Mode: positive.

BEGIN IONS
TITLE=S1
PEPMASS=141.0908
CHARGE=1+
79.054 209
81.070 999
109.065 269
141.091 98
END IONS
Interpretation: Composition C8H13O2+; not identified further. Estimated probability 1.00. Retention time: 222 s.
Assigned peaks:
- 79.054 C6H7+
- 81.070 C6H9+
- 109.065 C7H9O+
- 141.091 precursor

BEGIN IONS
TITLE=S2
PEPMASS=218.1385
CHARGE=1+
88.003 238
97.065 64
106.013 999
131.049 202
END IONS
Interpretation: Composition C10H20NO4+; not identified further. Estimated probability 0.99. Retention time: 239 s.
Assigned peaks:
- 88.003 C2H2NO3+
- 97.065 C6H9O+
- 106.013 C2H4NO4+

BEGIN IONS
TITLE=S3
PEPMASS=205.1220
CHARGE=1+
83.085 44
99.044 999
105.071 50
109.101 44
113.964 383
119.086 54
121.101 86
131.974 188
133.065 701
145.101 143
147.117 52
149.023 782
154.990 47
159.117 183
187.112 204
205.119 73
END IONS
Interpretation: Composition C13H17O2+; not identified further. Estimated probability 0.99. Retention time: 233 s.
Possible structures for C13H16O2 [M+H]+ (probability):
- 1-(2,4-dimethylphenyl)pentane-1,4-dione, CC(=O)CCC(=O)c1ccc(C)cc1C, p=0.11
- other, p=0.89
Assigned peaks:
- 83.085 C6H11+
- 99.044 C5H7O2+
- 105.071 C8H9+
- 109.101 C8H13+
- 119.086 C9H11+
- 121.101 C9H13+
- 133.065 C9H9O+
- 145.101 C11H13+
- 147.117 C11H15+
- 159.117 C12H15+
- 187.112 C13H15O+

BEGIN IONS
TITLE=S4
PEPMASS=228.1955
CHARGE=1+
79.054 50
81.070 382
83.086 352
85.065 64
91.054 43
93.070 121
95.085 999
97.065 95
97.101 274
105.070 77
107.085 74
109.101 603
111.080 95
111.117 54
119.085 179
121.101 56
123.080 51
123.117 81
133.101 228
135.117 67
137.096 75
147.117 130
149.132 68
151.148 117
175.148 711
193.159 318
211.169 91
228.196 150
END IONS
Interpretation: Composition C13H26NO2+; not identified further. Likely class: Fatty Acyls. Estimated probability 1.00. Retention time: 223 s.
Assigned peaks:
- 79.054 C6H7+
- 81.070 C6H9+
- 83.086 C6H11+
- 85.065 C5H9O+
- 91.054 C7H7+
- 93.070 C7H9+
- 95.085 C7H11+
- 97.065 C6H9O+
- 97.101 C7H13+
- 105.070 C8H9+
- 107.085 C8H11+
- 109.101 C8H13+
- 111.080 C7H11O+
- 111.117 C8H15+
- 119.085 C9H11+
- 121.101 C9H13+
- 123.080 C8H11O+
- 123.117 C9H15+
- 133.101 C10H13+
- 135.117 C10H15+
- 147.117 C11H15+
- 149.132 C11H17+
- 151.148 C11H19+
- 175.148 C13H19+
- 193.159 C13H21O+
- 211.169 C13H23O2+
- 228.196 precursor

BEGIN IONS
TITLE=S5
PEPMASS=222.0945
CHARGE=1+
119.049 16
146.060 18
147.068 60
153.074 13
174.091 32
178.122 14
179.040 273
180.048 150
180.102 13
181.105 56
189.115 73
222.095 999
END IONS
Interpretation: Ion C12H16NOS+, likely [M+H]+ of C12H15NOS; structure open. Estimated probability 0.97. Retention time: 221 s.
Assigned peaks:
- 119.049 C8H7O+
- 146.060 C9H8NO+
- 147.068 C9H9NO+•
- 153.074 C9H13S+
- 174.091 C11H12NO+
- 178.122 C11H16NO+
- 179.040 C9H9NOS+•
- 180.048 C9H10NOS+
- 189.115 C12H15NO+•
- 222.095 precursor

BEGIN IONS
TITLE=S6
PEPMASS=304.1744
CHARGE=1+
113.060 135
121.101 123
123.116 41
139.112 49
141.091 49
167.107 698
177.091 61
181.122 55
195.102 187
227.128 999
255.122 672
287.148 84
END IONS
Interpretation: Composition C14H26NO6+; not identified further. Estimated probability 1.00. Retention time: 221 s.
Assigned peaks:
- 113.060 C6H9O2+
- 121.101 C9H13+
- 123.116 C9H15+
- 139.112 C9H15O+
- 141.091 C8H13O2+
- 167.107 C10H15O2+
- 177.091 C11H13O2+
- 181.122 C11H17O2+
- 195.102 C11H15O3+
- 227.128 C12H19O4+
- 255.122 C13H19O5+
- 287.148 C14H23O6+

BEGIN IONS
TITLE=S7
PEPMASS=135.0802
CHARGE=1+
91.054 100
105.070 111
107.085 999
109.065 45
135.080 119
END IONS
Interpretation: Composition C9H11O+; not identified further. Likely class: Benzene and substituted derivatives. Estimated probability 1.00. Retention time: 223 s.
Assigned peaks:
- 91.054 C7H7+
- 105.070 C8H9+
- 107.085 C8H11+
- 109.065 C7H9O+
- 135.080 precursor

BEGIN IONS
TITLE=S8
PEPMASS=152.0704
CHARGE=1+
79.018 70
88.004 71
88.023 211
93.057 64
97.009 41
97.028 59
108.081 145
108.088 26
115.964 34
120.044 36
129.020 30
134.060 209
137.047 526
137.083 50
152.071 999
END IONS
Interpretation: Composition C8H10NO2+; not identified further. Likely class: Benzene and substituted derivatives. Possibly formed in the source. Estimated probability 1.00. Retention time: 221 s.
Assigned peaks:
- 79.018 C5H3O+
- 93.057 C6H7N+•
- 97.028 C5H5O2+
- 108.081 C7H10N+
- 120.044 C7H6NO+
- 134.060 C8H8NO+
- 137.047 C7H7NO2+•
- 152.071 precursor

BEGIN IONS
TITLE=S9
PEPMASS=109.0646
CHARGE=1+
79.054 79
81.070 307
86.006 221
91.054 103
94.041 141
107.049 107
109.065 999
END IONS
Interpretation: Ion C7H9O+, likely [M+H]+ of C7H8O; structure open. Likely class: Phenols. Estimated probability 1.00. Retention time: 225 s.
Possible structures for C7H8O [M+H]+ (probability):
- O-Cresol, Cc1ccccc1O, p=0.11
- p-cresol, Cc1ccc(O)cc1, p=0.06
- Cc1cccc(O)c1, p=0.04
- other, p=0.79
Assigned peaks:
- 79.054 C6H7+
- 81.070 C6H9+
- 91.054 C7H7+
- 94.041 C6H6O+•
- 109.065 precursor

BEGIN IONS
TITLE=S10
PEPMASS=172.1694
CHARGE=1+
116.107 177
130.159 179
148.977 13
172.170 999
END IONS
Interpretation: Ion C10H22NO+, likely [M+H]+ of C10H21NO; structure open. Likely class: Carboxylic acids and derivatives. Estimated probability 0.98. Retention time: 229 s.
Possible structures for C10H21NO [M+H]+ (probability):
- N,N-Dibutylacetamide, CCCCN(CCCC)C(C)=O, p=0.17
- other, p=0.83
Assigned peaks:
- 116.107 C6H14NO+
- 130.159 C8H20N+
- 172.170 precursor

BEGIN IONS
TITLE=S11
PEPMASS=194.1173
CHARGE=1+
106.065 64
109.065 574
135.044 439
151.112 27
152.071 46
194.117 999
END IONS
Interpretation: Ion C11H16NO2+, likely [M+H]+ of C11H15NO2; structure open. Estimated probability 0.86. Retention time: 222 s.
Assigned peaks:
- 106.065 C7H8N+
- 109.065 C7H9O+
- 135.044 C8H7O2+
- 151.112 C10H15O+
- 152.071 C8H10NO2+
- 194.117 precursor

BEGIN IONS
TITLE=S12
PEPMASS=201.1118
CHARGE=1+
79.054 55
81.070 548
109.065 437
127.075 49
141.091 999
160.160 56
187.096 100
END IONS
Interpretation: Composition C10H17O4+; not identified further. Estimated probability 1.00. Retention time: 222 s.
Assigned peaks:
- 79.054 C6H7+
- 81.070 C6H9+
- 109.065 C7H9O+
- 127.075 C7H11O2+
- 141.091 C8H13O2+
- 187.096 C9H15O4+

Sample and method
Source: Homo sapiens
Acquired on: Q Exactive
Material: tooth powder
Method: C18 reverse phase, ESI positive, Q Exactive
Extract: methanol-water (1:1)
Clinical group: no disease reported
Data set: phase2 1000 teeth
Repository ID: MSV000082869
